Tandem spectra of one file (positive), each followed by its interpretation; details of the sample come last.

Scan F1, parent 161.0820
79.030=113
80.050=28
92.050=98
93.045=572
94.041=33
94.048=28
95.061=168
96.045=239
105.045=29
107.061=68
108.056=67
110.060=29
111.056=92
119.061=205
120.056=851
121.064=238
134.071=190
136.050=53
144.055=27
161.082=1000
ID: The ion is C8H9N4+. Retention 2 s.
Peak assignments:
  79.030 = C4H3N2+ (loss of C4H6N2)
  92.050 = C6H6N+ (loss of C2H3N3)
  93.045 = C5H5N2+ (loss of C3H4N2)
  95.061 = C5H7N2+ (loss of C3H2N2)
  107.061 = C6H7N2+ (loss of C2H2N2)
  108.056 = C5H6N3+ (loss of C3H3N)
  119.061 = C7H7N2+ (loss of CH2N2)
  120.056 = C6H6N3+ (loss of C2H3N)
  134.071 = C7H8N3+ (loss of HCN)
  161.082 = precursor

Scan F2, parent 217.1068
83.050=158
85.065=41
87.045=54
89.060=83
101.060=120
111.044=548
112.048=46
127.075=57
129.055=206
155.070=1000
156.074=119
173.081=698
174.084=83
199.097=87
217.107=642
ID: The ion is C10H17O5+. May be an in-source fragment. Retention 3 s.
Peak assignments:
  83.050 = C5H7O+ (loss of C5H10O4)
  85.065 = C5H9O+ (loss of C5H8O4)
  87.045 = C4H7O2+ (loss of C6H10O3)
  89.060 = C4H9O2+ (loss of C6H8O3)
  101.060 = C5H9O2+ (loss of C5H8O3)
  111.044 = C6H7O2+ (loss of C4H10O3)
  127.075 = C7H11O2+ (loss of C3H6O3)
  129.055 = C6H9O3+ (loss of C4H8O2)
  173.081 = C8H13O4+ (loss of C2H4O)
  199.097 = C10H15O4+ (loss of H2O)
  217.107 = precursor

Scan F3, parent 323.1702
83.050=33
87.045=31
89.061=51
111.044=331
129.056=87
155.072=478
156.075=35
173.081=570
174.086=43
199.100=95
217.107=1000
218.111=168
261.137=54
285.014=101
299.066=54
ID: The ion is C14H27O8+. Retention 5 s.
Peak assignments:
  89.061 = C4H9O2+
  111.044 = C6H7O2+
  129.056 = C6H9O3+ (loss of C8H18O5)
  173.081 = C8H13O4+ (loss of C6H14O4)
  217.107 = C10H17O5+ (loss of C4H10O3)
  261.137 = C12H21O6+ (loss of C2H6O2)

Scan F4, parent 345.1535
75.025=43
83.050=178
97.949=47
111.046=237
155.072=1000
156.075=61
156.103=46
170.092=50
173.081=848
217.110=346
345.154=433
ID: The ion is C16H25O8+. Retention 6 s.
Peak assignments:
  83.050 = C5H7O+
  111.046 = C6H7O2+
  173.081 = C8H13O4+ (loss of C8H12O4)
  345.154 = precursor

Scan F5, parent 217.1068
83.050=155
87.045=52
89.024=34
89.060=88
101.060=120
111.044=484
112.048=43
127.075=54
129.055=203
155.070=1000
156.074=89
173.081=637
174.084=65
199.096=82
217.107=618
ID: The ion is C10H17O5+. May be an in-source fragment. Retention 8 s.
Peak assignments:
  83.050 = C5H7O+ (loss of C5H10O4)
  87.045 = C4H7O2+ (loss of C6H10O3)
  89.060 = C4H9O2+ (loss of C6H8O3)
  101.060 = C5H9O2+ (loss of C5H8O3)
  111.044 = C6H7O2+ (loss of C4H10O3)
  127.075 = C7H11O2+ (loss of C3H6O3)
  129.055 = C6H9O3+ (loss of C4H8O2)
  173.081 = C8H13O4+ (loss of C2H4O)
  199.096 = C10H15O4+ (loss of H2O)
  217.107 = precursor

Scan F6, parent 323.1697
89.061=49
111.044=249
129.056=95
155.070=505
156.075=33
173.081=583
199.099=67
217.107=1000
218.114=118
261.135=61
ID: The ion is C14H27O8+. Retention 11 s.
Peak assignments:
  89.061 = C4H9O2+
  111.044 = C6H7O2+
  129.056 = C6H9O3+ (loss of C8H18O5)
  173.081 = C8H13O4+ (loss of C6H14O4)
  217.107 = C10H17O5+ (loss of C4H10O3)
  261.135 = C12H21O6+ (loss of C2H6O2)

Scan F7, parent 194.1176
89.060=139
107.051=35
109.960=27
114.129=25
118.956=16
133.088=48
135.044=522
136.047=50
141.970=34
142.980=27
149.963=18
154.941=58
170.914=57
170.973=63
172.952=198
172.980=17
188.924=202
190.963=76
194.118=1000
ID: The ion is C11H16NO2+. Retention 16 s.
Peak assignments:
  107.051 = C7H7O+ (loss of C4H9NO)
  135.044 = C8H7O2+ (loss of C3H9N)
  194.118 = precursor

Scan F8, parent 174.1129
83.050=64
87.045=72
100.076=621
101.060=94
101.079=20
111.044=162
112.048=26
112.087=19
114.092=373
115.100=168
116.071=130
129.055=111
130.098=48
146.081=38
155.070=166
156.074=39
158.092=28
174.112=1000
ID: The ion is C8H16NO3+. Retention 18 s.
Peak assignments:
  83.050 = C5H7O+ (loss of C3H9NO2)
  87.045 = C4H7O2+ (loss of C4H9NO)
  100.076 = C5H10NO+ (loss of C3H6O2)
  101.060 = C5H9O2+ (loss of C3H7NO)
  111.044 = C6H7O2+ (loss of C2H9NO)
  114.092 = C6H12NO+ (loss of C2H4O2)
  116.071 = C5H10NO2+ (loss of C3H6O)
  129.055 = C6H9O3+ (loss of C2H7N)
  146.081 = C6H12NO3+ (loss of C2H4)
  174.112 = precursor
Structure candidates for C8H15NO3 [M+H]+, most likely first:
  CC(=O)CC(C)NC(C)C(=O)O (0.12)
  something else (0.88)

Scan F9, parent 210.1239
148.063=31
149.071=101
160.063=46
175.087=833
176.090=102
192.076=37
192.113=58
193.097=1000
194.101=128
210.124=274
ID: C10H16N3O2+; most likely C10H15N3O2 as [M+H]+. No structure assigned. Class: Benzene and substituted derivatives. Retention 34 s.
Peak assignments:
  149.071 = C8H9N2O+ (loss of C2H7NO)
  175.087 = C10H11N2O+ (loss of H2O + NH3)
  192.113 = C10H14N3O+ (loss of H2O)
  193.097 = C10H13N2O2+ (loss of NH3)
  210.124 = precursor

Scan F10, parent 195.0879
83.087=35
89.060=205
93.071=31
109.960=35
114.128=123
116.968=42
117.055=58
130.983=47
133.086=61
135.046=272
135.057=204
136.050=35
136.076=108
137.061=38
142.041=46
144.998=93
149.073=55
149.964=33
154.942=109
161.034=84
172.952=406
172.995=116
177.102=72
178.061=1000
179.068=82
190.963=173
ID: The ion is C8H11N4O2+. Retention 41 s.
Peak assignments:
  135.057 = C7H7N2O+ (loss of CH4N2O)
  178.061 = C8H8N3O2+ (loss of NH3)

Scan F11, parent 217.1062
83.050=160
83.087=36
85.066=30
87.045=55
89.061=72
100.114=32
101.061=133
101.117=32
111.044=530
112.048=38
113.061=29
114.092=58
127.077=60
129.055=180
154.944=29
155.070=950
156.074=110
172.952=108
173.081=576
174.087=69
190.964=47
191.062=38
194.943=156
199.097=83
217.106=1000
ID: The ion is C10H17O5+. Retention 42 s.
Peak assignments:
  83.050 = C5H7O+ (loss of C5H10O4)
  87.045 = C4H7O2+ (loss of C6H10O3)
  89.061 = C4H9O2+ (loss of C6H8O3)
  101.061 = C5H9O2+ (loss of C5H8O3)
  111.044 = C6H7O2+ (loss of C4H10O3)
  127.077 = C7H11O2+ (loss of C3H6O3)
  129.055 = C6H9O3+ (loss of C4H8O2)
  173.081 = C8H13O4+ (loss of C2H4O)
  199.097 = C10H15O4+ (loss of H2O)
  217.106 = precursor

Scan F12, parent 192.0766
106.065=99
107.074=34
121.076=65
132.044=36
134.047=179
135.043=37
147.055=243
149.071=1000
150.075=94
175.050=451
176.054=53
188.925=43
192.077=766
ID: The ion is C9H10N3O2+. Retention 45 s.
Peak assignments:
  106.065 = C7H8N+ (loss of C2H2N2O2)
  121.076 = C7H9N2+ (loss of C2HNO2)
  147.055 = C8H7N2O+ (loss of CH3NO)
  149.071 = C8H9N2O+ (loss of HNCO)
  175.050 = C9H7N2O2+ (loss of NH3)
  192.077 = precursor

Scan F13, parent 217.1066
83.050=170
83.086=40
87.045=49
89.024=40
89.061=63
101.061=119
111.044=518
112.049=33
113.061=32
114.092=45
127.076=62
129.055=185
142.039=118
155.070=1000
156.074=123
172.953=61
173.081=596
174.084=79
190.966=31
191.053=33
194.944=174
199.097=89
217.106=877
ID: The ion is C10H17O5+. Retention 48 s.
Peak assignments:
  83.050 = C5H7O+ (loss of C5H10O4)
  87.045 = C4H7O2+ (loss of C6H10O3)
  89.061 = C4H9O2+ (loss of C6H8O3)
  101.061 = C5H9O2+ (loss of C5H8O3)
  111.044 = C6H7O2+ (loss of C4H10O3)
  127.076 = C7H11O2+ (loss of C3H6O3)
  129.055 = C6H9O3+ (loss of C4H8O2)
  173.081 = C8H13O4+ (loss of C2H4O)
  199.097 = C10H15O4+ (loss of H2O)
  217.106 = precursor

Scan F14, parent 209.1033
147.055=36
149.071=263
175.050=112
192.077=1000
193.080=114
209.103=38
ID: The ion is C9H13N4O2+. Retention 53 s.
Peak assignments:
  149.071 = C8H9N2O+ (loss of CH4N2O)
  192.077 = C9H10N3O2+ (loss of NH3)
  209.103 = precursor
Structure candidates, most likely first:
  [3-(carbamoylamino)-4-methylphenyl]urea, Cc1ccc(NC(N)=O)cc1NC(N)=O as [M+H]+ (0.19)
  [3-(carbamoylamino)-2-methylphenyl]urea, Cc1c(NC(N)=O)cccc1NC(N)=O as [M+H]+ (0.06)
  (3-isocyanato-4-methylphenyl)urea, Cc1ccc(NC(N)=O)cc1N=C=O as [M+NH4]+ (0.05)
  something else (0.70)

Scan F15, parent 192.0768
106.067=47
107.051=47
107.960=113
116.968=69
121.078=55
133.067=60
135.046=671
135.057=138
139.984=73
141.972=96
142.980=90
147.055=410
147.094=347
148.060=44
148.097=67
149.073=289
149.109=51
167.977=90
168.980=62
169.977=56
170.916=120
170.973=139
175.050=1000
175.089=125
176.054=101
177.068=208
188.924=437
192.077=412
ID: C9H10N3O2+; most likely C9H9N3O2 as [M+H]+. No structure assigned. Retention 57 s.
Peak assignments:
  106.067 = C7H8N+ (loss of C2H2N2O2)
  107.051 = C7H7O+ (loss of C2H3N3O)
  121.078 = C7H9N2+ (loss of C2HNO2)
  135.046 = C8H7O2+ (loss of CH3N3)
  135.057 = C7H7N2O+ (loss of C2H3NO)
  147.055 = C8H7N2O+ (loss of CH3NO)
  149.073 = C8H9N2O+ (loss of HNCO)
  175.050 = C9H7N2O2+ (loss of NH3)
  192.077 = precursor

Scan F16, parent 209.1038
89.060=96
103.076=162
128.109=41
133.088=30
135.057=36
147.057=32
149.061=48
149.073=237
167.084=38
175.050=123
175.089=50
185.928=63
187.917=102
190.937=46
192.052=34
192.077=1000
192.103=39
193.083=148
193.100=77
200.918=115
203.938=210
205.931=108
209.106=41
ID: The ion is C9H13N4O2+. Retention 59 s.
Peak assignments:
  103.076 = C5H11O2+ (loss of C4H2N4)
  149.073 = C8H9N2O+ (loss of CH4N2O)
  192.077 = C9H10N3O2+ (loss of NH3)
  209.106 = precursor
Structure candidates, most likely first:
  [3-(carbamoylamino)-4-methylphenyl]urea, Cc1ccc(NC(N)=O)cc1NC(N)=O as [M+H]+ (0.19)
  [3-(carbamoylamino)-2-methylphenyl]urea, Cc1c(NC(N)=O)cccc1NC(N)=O as [M+H]+ (0.06)
  (3-isocyanato-4-methylphenyl)urea, Cc1ccc(NC(N)=O)cc1N=C=O as [M+NH4]+ (0.05)
  something else (0.70)

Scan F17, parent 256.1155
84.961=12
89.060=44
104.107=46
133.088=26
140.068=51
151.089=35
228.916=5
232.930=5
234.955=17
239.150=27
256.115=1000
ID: C10H19NNaO5+; most likely C10H19NO5 as [M+Na]+. No structure assigned. Retention 62 s.
Peak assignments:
  89.060 = C4H9O2+ (loss of C6H10NNaO3)
  104.107 = C5H14NO+ (loss of C5H5NaO4)
  140.068 = C5H11NNaO2+ (loss of C5H8O3)
  256.115 = precursor

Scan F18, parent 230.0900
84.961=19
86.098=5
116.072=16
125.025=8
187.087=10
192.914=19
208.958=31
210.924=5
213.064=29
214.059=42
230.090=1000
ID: The ion is C10H13N3NaO2+. This ion alone may not settle the call. Retention 70 s.
Peak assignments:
  116.072 = C5H10NO2+ (loss of C5H3N2Na)
  213.064 = C10H10N2NaO2+ (loss of NH3)
  214.059 = C9H9N3NaO2+ (loss of CH4)
  230.090 = precursor

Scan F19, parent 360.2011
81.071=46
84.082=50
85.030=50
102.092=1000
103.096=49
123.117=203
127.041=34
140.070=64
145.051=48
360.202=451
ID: C17H30NO7+; most likely C17H29NO7 as [M+H]+. No structure assigned. Retention 75 s.
Peak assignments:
  81.071 = C6H9+
  84.082 = C5H10N+
  85.030 = C4H5O2+
  102.092 = C5H12NO+
  123.117 = C9H15+
  140.070 = C7H10NO2+
  145.051 = C6H9O4+
  360.202 = precursor
Structure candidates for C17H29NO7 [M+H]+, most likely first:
  CC1(C)CC(OC(=O)CC(CC(=O)O)C(=O)O)CC(C)(C)N1CCO (in silico) (0.13)
  something else (0.87)

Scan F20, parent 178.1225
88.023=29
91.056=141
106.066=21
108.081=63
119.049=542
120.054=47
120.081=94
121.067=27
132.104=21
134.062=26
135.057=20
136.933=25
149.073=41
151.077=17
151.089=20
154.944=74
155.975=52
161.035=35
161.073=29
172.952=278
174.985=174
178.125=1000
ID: The ion is C11H16NO+. Retention 78 s.
Peak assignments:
  91.056 = C7H7+ (loss of C4H9NO)
  108.081 = C7H10N+ (loss of C4H6O)
  119.049 = C8H7O+ (loss of C3H9N)
  120.081 = C8H10N+ (loss of C3H6O)
  121.067 = C8H9O+ (loss of C3H7N)
  134.062 = C8H8NO+ (loss of C3H8)
  178.125 = precursor
Structure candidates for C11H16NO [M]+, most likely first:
  trimethyl(phenacyl)azanium, C[N+](C)(C)CC(=O)c1ccccc1 (0.27)
  something else (0.73)

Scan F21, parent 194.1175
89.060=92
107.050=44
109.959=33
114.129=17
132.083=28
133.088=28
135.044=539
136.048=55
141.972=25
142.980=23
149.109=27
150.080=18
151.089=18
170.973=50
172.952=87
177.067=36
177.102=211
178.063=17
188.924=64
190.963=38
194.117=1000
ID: The ion is C11H16NO2+. Retention 82 s.
Peak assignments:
  107.050 = C7H7O+ (loss of C4H9NO)
  132.083 = C9H10N+ (loss of C2H6O2)
  135.044 = C8H7O2+ (loss of C3H9N)
  194.117 = precursor

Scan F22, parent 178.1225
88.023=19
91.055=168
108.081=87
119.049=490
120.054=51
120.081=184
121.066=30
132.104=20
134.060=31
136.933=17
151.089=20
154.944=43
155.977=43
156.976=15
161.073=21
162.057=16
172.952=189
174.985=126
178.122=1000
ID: The ion is C11H16NO+. Retention 84 s.
Peak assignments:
  91.055 = C7H7+ (loss of C4H9NO)
  108.081 = C7H10N+ (loss of C4H6O)
  119.049 = C8H7O+ (loss of C3H9N)
  120.081 = C8H10N+ (loss of C3H6O)
  121.066 = C8H9O+ (loss of C3H7N)
  134.060 = C8H8NO+ (loss of C3H8)
  178.122 = precursor
Structure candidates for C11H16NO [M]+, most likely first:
  trimethyl(phenacyl)azanium, C[N+](C)(C)CC(=O)c1ccccc1 (0.27)
  something else (0.73)

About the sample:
Source: Homo sapiens
Acquired on: Q Exactive
Preparation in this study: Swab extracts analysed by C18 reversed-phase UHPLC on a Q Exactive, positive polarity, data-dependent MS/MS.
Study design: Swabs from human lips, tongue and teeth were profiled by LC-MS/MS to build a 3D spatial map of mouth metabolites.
Material: mouth swab
Method: C18 RP-UHPLC, Q Exactive, positive mode
Data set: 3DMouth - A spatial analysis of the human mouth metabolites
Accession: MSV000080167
